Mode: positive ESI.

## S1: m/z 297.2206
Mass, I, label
85.0648, 727, C5H9O+
95.0856, 137, C7H11+
159.1168, 110, C12H15+
183.1166, 131, C14H15+
197.1319, 105, C15H17+
223.1481, 211, C17H19+
241.1583, 196, C17H21O+
253.1942, 123, C19H25+
279.2101, 197, C21H27+
297.2210, 1000, precursor
Identity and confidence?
Composition C21H29O+; not identified further. Likely class: Steroids and steroid derivatives. (p = 0.96). Retention 5.0 min.

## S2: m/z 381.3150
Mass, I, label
81.0699, 121, C6H9+
95.0855, 116, C7H11+
107.0855, 207, C8H11+
109.1011, 265, C8H13+
145.1015, 210, C11H13+
159.1167, 114, C12H15+
161.1332, 90, C12H17+
213.1638, 109, C16H21+
253.1954, 186, C19H25+
381.3155, 1000, precursor
Best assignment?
Composition C27H41O+; not identified further. Likely class: Steroids and steroid derivatives. (p = 1.00). Retention 5.1 min.
Ranked candidates: Secalciferol, C=C1CCC(O)CC1=CC=C1CCCC2(C)C1CCC2C(C)CCC(O)C(C)(C)O as [M+H-2H2O]+, p=21%; CC1=C(CCC(C)CO)OC2CC3C4CCC5CC(O)CCC5(C)C4CCC3(C)C12 as [M+H-2H2O]+, p=9%; C=C(C)CC=CC(C)C1CCC2C3=CC=C4CC(O)CCC4(C)C3CCC21C as [M+H]+, p=6%; CC(C=CC1CC1C)C1CCC2C3=CC=C4CC(O)CCC4(C)C3CCC21C as [M+H]+, p=5%; Dormatinone, CC(CO)CCC(=O)C(C)C1CCC2C3CC=C4CC(O)CCC4(C)C3CCC12C as [M+H-2H2O]+, p=4%; other, p=55%

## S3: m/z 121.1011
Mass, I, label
62.9294, 193, 
67.0546, 69, C5H7+
70.9419, 75, 
79.0543, 532, C6H7+
91.0542, 258, C7H7+
93.0699, 1000, C7H9+
97.0075, 174, 
103.0540, 63, 
105.0699, 332, C8H9+
121.1010, 812, precursor
Identity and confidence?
Composition C9H13+; not identified further. (p = 1.00). Retention 5.1 min.

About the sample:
Organism: Rattus norvegicus
Mass spectrometer: Q Exactive
Study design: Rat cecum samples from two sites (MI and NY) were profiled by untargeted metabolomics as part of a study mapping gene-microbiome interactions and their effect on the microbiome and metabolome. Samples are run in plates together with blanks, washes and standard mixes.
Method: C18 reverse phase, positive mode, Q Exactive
Extract: 50% MeOH
Material: cecum
Setting: site MI
Data set: CMI - SEED - Cecum Metabolomics
Keywords: rat, cecum, SEED, CMI
Repository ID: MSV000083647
